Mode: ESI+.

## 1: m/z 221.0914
203.0800 <0.23> <C11H11N2O2+ (H2O lost)>
176.0697 <0.12> <C10H10NO2+ (CH3NO lost)>
175.0876 <0.54>
159.0618 <0.12>
158.0595 <0.76> <C10H8NO+ (CH5NO2 lost)>
157.0762 <0.18> <C10H9N2+ (CH2O2 + H2O lost)>
132.0443 <0.45> <C8H6NO+ (C3H7NO2 lost)>
130.0646 <1.00> <C9H8N+ (C2H5NO3 lost)>
128.0485 <0.16> <C9H6N+ (C2H7NO3 lost)>
104.0496 <0.77> <C7H6N+>
84.0444 <0.14> <C4H6NO+>
65.0389 <0.16> <C5H5+>
61.0406 <0.13>
54.0406 <0.14>
53.0386 <0.29> <C4H5+>
45.0339 <0.16> <C2H5O+>
45.0145 <0.13>
44.0493 <0.13> <C2H6N+>
Assignment: Ion C11H13N2O3+, likely [M+H]+ of C11H12N2O3; structure open. Likely class: Indoles and derivatives. Observed at 247 s. Energy setting: 20.
Possible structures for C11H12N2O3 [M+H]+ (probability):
  Oxindolylalanine, NC(CC1C(=O)Nc2ccccc21)C(=O)O: 0.39
  2-amino-3-(3-hydroxyindol-3-yl)propanoic acid, NC(CC1(O)C=Nc2ccccc21)C(=O)O: 0.05
  2-(3-amino-2-oxo-3,4-dihydro-1H-quinolin-4-yl)acetic acid, NC1C(=O)Nc2ccccc2C1CC(=O)O: 0.04
  NC1CC2(O)C(O)c3ccccc3N2C1=O (in silico): 0.03
  not listed: 0.49

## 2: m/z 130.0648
130.0658 <0.76> <precursor>
103.0534 <0.68> <C8H7+ (HCN lost)>
77.0390 <0.42> <C6H5+ (C3H3N lost)>
55.9335 <0.14>
53.0378 <1.00> <C4H5+ (C5H3N lost)>
51.0233 <0.78> <C4H3+ (C5H5N lost)>
50.0149 <0.34> <C4H2+•>
Assignment: Ion formula C9H8N+; adduct and structure open. Observed at 247 s. Energy setting: 20.

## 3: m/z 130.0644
130.0638 <0.65> <precursor>
77.0374 <0.31> <C6H5+ (C3H3N lost)>
53.0389 <0.31> <C4H5+ (C5H3N lost)>
51.0349 <0.27>
51.0225 <1.00> <C4H3+ (C5H5N lost)>
Assignment: Ion formula C9H8N+; adduct and structure open. Observed at 248 s. Energy setting: 20.

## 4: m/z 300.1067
300.1055 <0.73> <precursor>
284.0968 <0.15>
241.0332 <0.33> <C10H9O7+ (C3H9N lost)>
168.1136 <0.11>
150.9510 <0.13>
144.1001 <0.15>
139.0885 <0.11>
139.0011 <0.62>
129.0780 <0.15>
86.0325 <0.13>
85.0279 <1.00> <C4H5O2+>
61.0827 <0.18>
60.0804 <0.95> <C3H10N+>
59.0734 <0.18>
58.0663 <0.22>
45.0331 <0.16> <C2H5O+>
44.0503 <0.23>
41.0400 <0.22>
Assignment: Ion C13H18NO7+, likely [M+H]+ of C13H17NO7; structure open. Observed at 249 s. Energy setting: 20.

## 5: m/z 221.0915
176.0882 <0.15>
159.0640 <0.14>
158.0590 <0.57> <C10H8NO+ (CH5NO2 lost)>
157.0753 <0.29> <C10H9N2+ (CH2O2 + H2O lost)>
142.0530 <0.11> <C9H6N2+•>
133.0485 <0.19>
132.0435 <0.63> <C8H6NO+ (C3H7NO2 lost)>
130.0649 <1.00> <C9H8N+ (C2H5NO3 lost)>
128.0499 <0.12> <C9H6N+ (C2H7NO3 lost)>
118.9412 <0.16>
104.0496 <0.16> <C7H6N+>
102.0537 <0.09> <C4H8NO2+>
80.0263 <0.09>
73.0288 <0.12> <C3H5O2+>
57.0334 <0.08> <C3H5O+>
53.0395 <0.27>
45.0364 <0.08>
43.0538 <0.21> <C3H7+>
Assignment: Ion C11H13N2O3+, likely [M+H]+ of C11H12N2O3; structure open. Likely class: Indoles and derivatives. Observed at 249 s. Energy setting: 20.
Possible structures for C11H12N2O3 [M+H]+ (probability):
  Oxindolylalanine, NC(CC1C(=O)Nc2ccccc21)C(=O)O: 0.39
  2-amino-3-(3-hydroxyindol-3-yl)propanoic acid, NC(CC1(O)C=Nc2ccccc21)C(=O)O: 0.05
  2-(3-amino-2-oxo-3,4-dihydro-1H-quinolin-4-yl)acetic acid, NC1C(=O)Nc2ccccc2C1CC(=O)O: 0.04
  NC1CC2(O)C(O)c3ccccc3N2C1=O (in silico): 0.03
  not listed: 0.49

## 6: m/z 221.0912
203.0808 <0.16> <C11H11N2O2+ (H2O lost)>
175.0865 <0.35> <C10H11N2O+ (CH2O2 lost)>
158.0583 <0.89>
157.0733 <0.54>
140.0499 <0.11> <C10H6N+ (CH7NO3 lost)>
132.0430 <0.26> <C8H6NO+ (C3H7NO2 lost)>
131.0674 <0.26>
130.0651 <1.00> <C9H8N+ (C2H5NO3 lost)>
128.0513 <0.36>
104.0490 <0.30> <C7H6N+>
103.0529 <0.13> <C8H7+>
73.0271 <0.12>
71.0519 <0.13>
56.9423 <0.14>
55.0179 <0.16> <C3H3O+>
53.0382 <0.81> <C4H5+>
51.0224 <0.30> <C4H3+>
43.0536 <0.13> <C3H7+>
Assignment: Ion C11H13N2O3+, likely [M+H]+ of C11H12N2O3; structure open. Likely class: Indoles and derivatives. Observed at 249 s. Energy setting: 20.
Possible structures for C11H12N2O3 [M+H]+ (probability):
  Oxindolylalanine, NC(CC1C(=O)Nc2ccccc21)C(=O)O: 0.39
  2-amino-3-(3-hydroxyindol-3-yl)propanoic acid, NC(CC1(O)C=Nc2ccccc21)C(=O)O: 0.05
  2-(3-amino-2-oxo-3,4-dihydro-1H-quinolin-4-yl)acetic acid, NC1C(=O)Nc2ccccc2C1CC(=O)O: 0.04
  NC1CC2(O)C(O)c3ccccc3N2C1=O (in silico): 0.03
  not listed: 0.49

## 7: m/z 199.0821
171.0858 <0.25>
157.9774 <0.03>
157.8084 <0.04>
156.0636 <1.00> <C5H8N4O2+•>
145.0870 <0.03>
59.0604 <0.17> <C2H7N2+>
58.0526 <0.14>
56.0375 <0.24>
55.0300 <0.19>
55.0181 <0.11> <C3H3O+>
54.0339 <0.19> <C3H4N+>
43.0288 <0.77>
42.0337 <0.36> <C2H4N+>
41.0385 <0.23> <C3H5+>
Assignment: Ion C7H11N4O3+, likely [M+H]+ of C7H10N4O3; structure open. Observed at 253 s. Energy setting: 20.

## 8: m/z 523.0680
291.1432 <0.07>
280.0474 <0.06> <C9H14NO7S+>
264.0330 <0.07> <C8H10NO9+>
263.0397 <0.14>
262.0365 <0.89> <C9H12NO6S+>
259.1400 <0.08>
245.0097 <0.08>
222.0944 <0.11> <C12H16NOS+>
221.0974 <0.08>
217.0324 <0.17>
216.0324 <0.45> <C8H10NO4S+>
182.0809 <1.00> <C9H12NO3+>
180.0518 <0.08>
171.0848 <0.07>
165.0542 <0.21> <C9H9O3+>
136.0739 <0.69>
119.0485 <0.17> <C8H7O+>
44.0495 <0.08> <C2H6N+>
Assignment: Ion formula C18H23N2O12S2+; adduct and structure open. Likely class: Carboxylic acids and derivatives. Observed at 253 s. Energy setting: 20.

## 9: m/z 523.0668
388.1754 <0.18>
264.0429 <0.26>
263.0388 <0.21>
262.0385 <0.81> <C5H12NO11+>
227.0008 <0.15> <C9H7O5S+>
218.0313 <0.17>
217.0353 <0.31>
216.0310 <0.80>
183.0802 <0.19> <C13H11O+>
182.0815 <0.94>
175.1444 <0.14>
171.0868 <0.21>
165.0522 <0.63>
147.0450 <0.13>
139.0351 <0.14>
136.0756 <1.00> <C8H10NO+>
123.0449 <0.14>
119.0508 <0.15>
Assignment: Ion formula C18H23N2O12S2+; adduct and structure open. Likely class: Carboxylic acids and derivatives. Observed at 254 s. Energy setting: 20.

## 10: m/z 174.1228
174.1208 <0.06>
158.0599 <0.06>
157.0759 <0.07>
132.0431 <0.06>
130.0632 <0.15>
87.0433 <0.23> <C4H7O2+ (C3H9N3 lost)>
86.0573 <0.06>
78.0335 <0.15> <C5H4N+ (C2H12N2O2 lost)>
77.0461 <0.08>
72.0623 <0.08>
71.0609 <0.32> <C3H7N2+>
69.0338 <0.06> <C4H5O+>
63.0215 <0.07>
57.0444 <0.68> <C2H5N2+>
53.0389 <0.31> <C4H5+>
45.0334 <1.00> <C2H5O+>
44.0486 <0.10> <C2H6N+>
43.0175 <0.44> <C2H3O+>
Assignment: Ion formula C7H16N3O2+; adduct and structure open. Observed at 254 s. Energy setting: 20.

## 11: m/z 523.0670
480.2548 <0.09>
363.1510 <0.06>
299.9629 <0.07> <C10H6NO6S2+>
263.0412 <0.12>
262.0375 <1.00> <C9H12NO6S+>
218.0334 <0.05>
217.0319 <0.07>
216.0309 <0.54>
202.0181 <0.07> <C3H8NO9+>
182.0819 <0.51>
165.0540 <0.40> <C9H9O3+>
148.0478 <0.07>
138.0819 <0.06>
137.0792 <0.07>
136.0749 <0.63> <C8H10NO+>
127.0315 <0.05> <C5H7N2S+>
123.0416 <0.06>
119.0482 <0.11> <C8H7O+>
Assignment: Ion formula C18H23N2O12S2+; adduct and structure open. Likely class: Carboxylic acids and derivatives. Observed at 254 s. Energy setting: 20.

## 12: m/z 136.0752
91.0542 <0.95> <C7H7+ (CH3NO lost)>
65.0377 <1.00> <C5H5+ (C3H5NO lost)>
59.9747 <0.15>
53.9970 <0.71> <C2NO+ (C6H10 lost)>
43.0424 <0.24>
Assignment: Ion formula C8H10NO+; adduct and structure open. Observed at 255 s. Energy setting: 20.

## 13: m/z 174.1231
158.0593 <0.15>
132.0425 <0.17>
130.0642 <0.10>
125.0712 <0.12> <C6H9N2O+ (CH7NO lost)>
87.0449 <0.16>
86.0584 <0.12>
71.0598 <0.77> <C3H7N2+>
59.9772 <0.10>
57.0446 <1.00> <C2H5N2+>
55.0286 <0.13> <C2H3N2+>
53.0390 <0.10> <C4H5+>
50.0148 <0.11> <C4H2+•>
45.0337 <0.58> <C2H5O+>
44.9974 <0.11> <CHO2+>
44.0558 <0.12>
44.0495 <0.35> <C2H6N+>
44.0195 <0.13>
43.0184 <0.22> <C2H3O+>
Assignment: Ion formula C7H16N3O2+; adduct and structure open. Observed at 255 s. Energy setting: 20.

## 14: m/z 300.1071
300.1081 <0.62> <precursor>
241.0341 <0.07> <C10H9O7+ (C3H9N lost)>
173.1000 <0.05>
169.0971 <0.05>
144.1009 <0.13> <C7H14NO2+>
142.0459 <0.05>
139.0017 <0.40>
95.0132 <0.13> <C5H3O2+>
85.0295 <0.75>
84.0834 <0.07>
60.0803 <1.00> <C3H10N+>
59.0737 <0.07>
58.0652 <0.08> <C3H8N+>
57.0698 <0.06> <C4H9+>
57.0333 <0.23> <C3H5O+>
44.0495 <0.07> <C2H6N+>
42.0342 <0.09> <C2H4N+>
41.0539 <0.04>
Assignment: Ion C13H18NO7+, likely [M+H]+ of C13H17NO7; structure open. Observed at 255 s. Energy setting: 20.

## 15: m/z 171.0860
171.0897 <0.14>
157.0597 <0.11>
156.0865 <0.10>
156.0641 <0.46> <C5H8N4O2+•>
155.0556 <0.24> <C5H7N4O2+ (CH4 lost)>
139.0346 <0.23>
111.0427 <0.33>
59.0605 <0.15> <C2H7N2+>
58.0517 <0.06>
57.0445 <0.31> <C2H5N2+>
56.0369 <0.31>
55.0540 <0.17> <C4H7+>
55.0183 <0.15> <C3H3O+>
46.0292 <0.19> <CH4NO+>
43.0295 <1.00>
42.0339 <0.52> <C2H4N+>
Assignment: Ion formula C6H11N4O2+; adduct and structure open. Likely class: Diazines. Observed at 259 s. Energy setting: 20.

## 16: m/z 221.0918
203.0815 <0.20> <C11H11N2O2+ (H2O lost)>
186.0530 <0.08>
176.0906 <0.11>
175.0863 <0.81> <C10H11N2O+ (CH2O2 lost)>
158.0602 <1.00> <C10H8NO+ (CH5NO2 lost)>
157.0761 <0.44> <C10H9N2+ (CH2O2 + H2O lost)>
145.0503 <0.28>
132.0444 <0.59> <C8H6NO+ (C3H7NO2 lost)>
131.0685 <0.20>
131.0598 <0.10> <C8H7N2+ (C3H6O3 lost)>
130.0648 <0.87> <C9H8N+ (C2H5NO3 lost)>
115.0543 <0.08> <C9H7+>
104.0498 <0.38> <C7H6N+>
85.0280 <0.26> <C4H5O2+>
77.0383 <0.08> <C6H5+>
57.0337 <0.24> <C3H5O+>
53.0385 <0.27> <C4H5+>
43.0176 <0.08> <C2H3O+>
Assignment: Ion C11H13N2O3+, likely [M+H]+ of C11H12N2O3; structure open. Likely class: Indoles and derivatives. Observed at 262 s. Energy setting: 20.
Possible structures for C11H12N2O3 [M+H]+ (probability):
  Oxindolylalanine, NC(CC1C(=O)Nc2ccccc21)C(=O)O: 0.39
  2-amino-3-(3-hydroxyindol-3-yl)propanoic acid, NC(CC1(O)C=Nc2ccccc21)C(=O)O: 0.05
  2-(3-amino-2-oxo-3,4-dihydro-1H-quinolin-4-yl)acetic acid, NC1C(=O)Nc2ccccc2C1CC(=O)O: 0.04
  NC1CC2(O)C(O)c3ccccc3N2C1=O (in silico): 0.03
  not listed: 0.49

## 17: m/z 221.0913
221.0928 <0.07> <precursor>
186.0559 <0.06>
176.0892 <0.10>
175.0870 <0.52>
158.0591 <0.48> <C10H8NO+ (CH5NO2 lost)>
157.0745 <0.34> <C10H9N2+ (CH2O2 + H2O lost)>
145.0487 <0.12>
132.0447 <0.54> <C8H6NO+ (C3H7NO2 lost)>
130.0648 <1.00> <C9H8N+ (C2H5NO3 lost)>
104.0484 <0.09> <C7H6N+>
103.0545 <0.07> <C8H7+>
85.0286 <0.11> <C4H5O2+>
57.0333 <0.09> <C3H5O+>
55.0181 <0.10> <C3H3O+>
53.0381 <0.19> <C4H5+>
44.0498 <0.07> <C2H6N+>
43.0184 <0.07> <C2H3O+>
42.0335 <0.08> <C2H4N+>
Assignment: Ion C11H13N2O3+, likely [M+H]+ of C11H12N2O3; structure open. Likely class: Indoles and derivatives. Observed at 263 s. Energy setting: 20.
Possible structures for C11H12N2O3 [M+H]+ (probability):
  Oxindolylalanine, NC(CC1C(=O)Nc2ccccc21)C(=O)O: 0.39
  2-amino-3-(3-hydroxyindol-3-yl)propanoic acid, NC(CC1(O)C=Nc2ccccc21)C(=O)O: 0.05
  2-(3-amino-2-oxo-3,4-dihydro-1H-quinolin-4-yl)acetic acid, NC1C(=O)Nc2ccccc2C1CC(=O)O: 0.04
  NC1CC2(O)C(O)c3ccccc3N2C1=O (in silico): 0.03
  not listed: 0.49

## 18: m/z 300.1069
300.1070 <0.84> <precursor>
241.0341 <0.20> <C10H9O7+ (C3H9N lost)>
231.1473 <0.04>
223.0242 <0.04>
157.0166 <0.03>
152.0325 <0.04>
144.1006 <0.19> <C7H14NO2+>
139.0026 <0.28>
86.0317 <0.10>
85.0284 <0.96> <C4H5O2+>
70.0719 <0.03>
70.0641 <0.06> <C4H8N+>
60.0807 <1.00> <C3H10N+>
58.0650 <0.08> <C3H8N+>
57.0332 <0.14> <C3H5O+>
45.0574 <0.05>
44.0496 <0.03>
43.0591 <0.03>
Assignment: Ion C13H18NO7+, likely [M+H]+ of C13H17NO7; structure open. Observed at 265 s. Energy setting: 20.

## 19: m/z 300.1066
300.1074 <0.75> <precursor>
241.0351 <0.14>
224.0288 <0.04>
223.0235 <0.05> <C10H7O6+ (C3H11NO lost)>
176.1073 <0.04>
144.1034 <0.21>
139.0021 <0.16>
126.0540 <0.05> <C6H8NO2+>
108.0324 <0.05>
96.0181 <0.05>
85.0510 <0.04>
85.0287 <1.00> <C4H5O2+>
60.0804 <0.69> <C3H10N+>
58.0665 <0.06>
57.0326 <0.07> <C3H5O+>
45.0334 <0.05> <C2H5O+>
44.0494 <0.07> <C2H6N+>
43.0547 <0.05> <C3H7+>
Assignment: Ion C13H18NO7+, likely [M+H]+ of C13H17NO7; structure open. Observed at 265 s. Energy setting: 20.

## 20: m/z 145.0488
85.0281 <0.64> <C4H5O2+ (C2H4O2 lost)>
84.9630 <0.13>
81.0320 <0.18>
72.0515 <0.22>
57.0344 <0.41>
56.9406 <0.19>
44.0109 <0.04>
43.0174 <1.00> <C2H3O+>
41.0379 <0.18> <C3H5+>
Assignment: Ion formula C6H9O4+; adduct and structure open. Observed at 269 s. Energy setting: 20.

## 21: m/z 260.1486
260.1483 <0.48> <precursor>
216.0314 <0.29>
201.0747 <0.12> <C9H13O5+ (C3H9N lost)>
169.0597 <0.06>
165.0548 <0.05> <C9H9O3+ (C3H13NO2 lost)>
163.0752 <0.05> <C10H11O2+ (C2H11NO3 lost)>
144.1016 <0.06> <C7H14NO2+>
136.0749 <0.30> <C8H10NO+>
119.0501 <0.10>
107.0495 <0.06> <C7H7O+>
99.0434 <0.41> <C5H7O2+>
91.0533 <0.09> <C7H7+>
85.0280 <0.90> <C4H5O2+>
71.0494 <0.06> <C4H7O+>
60.0804 <1.00> <C3H10N+>
57.0336 <0.09> <C3H5O+>
44.0497 <0.09> <C2H6N+>
43.0178 <0.36> <C2H3O+>
Assignment: Level 3: CAR 5:1;O | C12H21NO5 | [M+H]+. Observed at 270 s. Energy setting: 20.

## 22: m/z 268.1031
252.1471 <0.05>
207.0757 <0.03>
193.1134 <0.03>
193.0971 <0.03>
137.0640 <0.07>
136.0812 <0.03>
136.0611 <1.00> <C5H6N5+>
121.0398 <0.05>
120.0408 <0.03>
119.0349 <0.13> <C5H3N4+>
110.0711 <0.03>
84.0448 <0.06>
70.0298 <0.03>
57.0338 <0.09> <C3H5O+>
56.9643 <0.03>
56.0207 <0.03>
55.0179 <0.09> <C3H3O+>
45.0333 <0.11> <C2H5O+>
Assignment: C10H13N5O4, [M+H]+: Adenosine or an isomer (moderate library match). Nc1ncnc2c1ncn2C1OC(CO)C(O)C1O. Observed at 271 s. Energy setting: 20.

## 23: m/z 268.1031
252.1437 <0.04>
211.1081 <0.02>
193.0973 <0.03>
137.0647 <0.07>
136.0614 <1.00> <C5H6N5+ protonated adenine>
135.9591 <0.02>
130.0512 <0.02>
120.0364 <0.03>
119.0354 <0.11> <C5H3N4+>
73.0297 <0.02>
70.0644 <0.02>
67.0294 <0.02> <C3H3N2+>
57.0335 <0.06> <C3H5O+>
55.0202 <0.02>
47.9901 <0.02>
45.0337 <0.02> <C2H5O+>
43.0179 <0.04>
41.0401 <0.02>
Assignment: C10H13N5O4, seen as [M+H]+. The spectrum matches Adenosine, Nc1ncnc2c1ncn2C1OC(CO)C(O)C1O (MSI level 2). Observed at 272 s. Energy setting: 20.

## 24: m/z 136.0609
136.0613 <0.32> <precursor>
119.0339 <0.22> <C5H3N4+ (NH3 lost)>
91.0528 <0.46>
54.0452 <0.35>
53.0389 <1.00>
53.0015 <0.68>
51.0225 <0.93>
40.0185 <0.42> <C2H2N+ (C3H4N4 lost)>
Assignment: Ion formula C5H6N5+; adduct and structure open. Possibly formed in the source. Observed at 273 s. Energy setting: 20.

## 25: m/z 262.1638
262.1642 <0.57> <precursor>
216.0319 <0.15>
204.1204 <0.03>
203.0912 <0.02>
185.0822 <0.06>
147.0468 <0.02>
145.0486 <0.21> <C6H9O4+>
144.1029 <0.04>
137.0803 <0.02>
136.0755 <0.15> <C8H10NO+>
123.0429 <0.03>
119.0484 <0.03>
86.0317 <0.05>
85.0283 <1.00> <C4H5O2+>
61.0843 <0.02>
60.0809 <0.58> <C3H10N+>
59.0724 <0.03>
59.0491 <0.16> <C3H7O+>
Assignment: Lipid: CAR 5:0;O (C12H23NO5, [M+H]+). Observed at 275 s. Energy setting: 20.

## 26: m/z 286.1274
286.1286 <0.33> <precursor>
227.0534 <0.10> <C10H11O6+ (C3H9N lost)>
210.0480 <0.14>
209.0440 <1.00> <C10H9O5+ (C3H11NO lost)>
145.1052 <0.05>
144.1012 <0.06> <C7H14NO2+>
143.0344 <0.05>
125.0232 <0.38> <C6H5O3+>
97.0281 <0.10> <C5H5O2+>
86.0313 <0.05>
85.0281 <0.56> <C4H5O2+>
69.0368 <0.06>
60.0804 <0.40> <C3H10N+>
57.0341 <0.15> <C3H5O+>
56.0493 <0.05> <C3H6N+>
53.0376 <0.05> <C4H5+>
51.0229 <0.04> <C4H3+>
41.0382 <0.18> <C3H5+>
Assignment: Ion C13H20NO6+, likely [M+H]+ of C13H19NO6; structure open. Observed at 276 s. Energy setting: 20.
Possible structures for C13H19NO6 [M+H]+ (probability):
  5-hydroxymethyl-2-furoylcarnitine, C[N+](C)(C)CC(CC(=O)[O-])OC(=O)c1ccc(CO)o1: 0.51
  C=C(C(=C)C(=O)OC(CC(=O)[O-])C[N+](C)(C)C)C(=O)O: 0.06
  not listed: 0.43

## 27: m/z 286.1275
286.1282 <0.49> <precursor>
227.0542 <0.19> <C10H11O6+ (C3H9N lost)>
210.0484 <0.12>
209.1141 <0.03>
209.0439 <1.00> <C10H9O5+ (C3H11NO lost)>
144.1013 <0.03> <C7H14NO2+>
143.0326 <0.05>
126.0262 <0.05>
125.0225 <0.58> <C6H5O3+>
97.0356 <0.02>
86.0335 <0.04>
85.0284 <0.67> <C4H5O2+>
79.0190 <0.03>
69.0335 <0.03>
60.0807 <0.50> <C3H10N+>
57.0328 <0.06> <C3H5O+>
51.0224 <0.04> <C4H3+>
41.0381 <0.03>
Assignment: Level 3: related to CAR 6:1;O2, with -H4 (-4.0313 Da). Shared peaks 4, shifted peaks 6. Likely C13H19NO6, observed as [M+H]+. The scaffold is a hypothesis. Observed at 277 s. Energy setting: 20.

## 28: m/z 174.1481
174.1494 <0.17> <precursor>
158.0779 <0.05>
73.0647 <0.15> <C4H9O+>
70.0644 <0.27> <C4H8N+>
69.0705 <0.06> <C5H9+>
60.0805 <1.00> <C3H10N+>
59.0731 <0.40>
58.0651 <0.58> <C3H8N+>
55.0540 <0.07> <C4H7+>
47.0703 <0.09>
46.0618 <0.06>
45.0419 <0.09>
45.0336 <0.16> <C2H5O+>
44.0565 <0.06>
44.0489 <0.12> <C2H6N+>
43.0588 <0.08>
43.0178 <0.09> <C2H3O+>
42.0410 <0.08>
Assignment: Ion formula C9H20NO2+; adduct and structure open. Observed at 278 s. Energy setting: 20.

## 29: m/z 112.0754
71.0954 <0.03>
70.0647 <1.00> <C4H8N+ (C2H2O lost)>
56.8944 <0.03>
53.0382 <0.12> <C4H5+ (C2H5NO lost)>
43.0196 <0.18>
Assignment: Ion formula C6H10NO+; adduct and structure open. Possibly formed in the source. Observed at 282 s. Energy setting: 20.

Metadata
Organism or sample type: Homo sapiens
MS platform: Bruker TIMS tof MS
Material: urine
Extract: FASP residue (concentrate)
Run details: chromatography: Reversed phase; Bruker Intensity Solo 1.8 C18-2 (2.1 × 100 mm 1.8 μm 90 Å)
Project: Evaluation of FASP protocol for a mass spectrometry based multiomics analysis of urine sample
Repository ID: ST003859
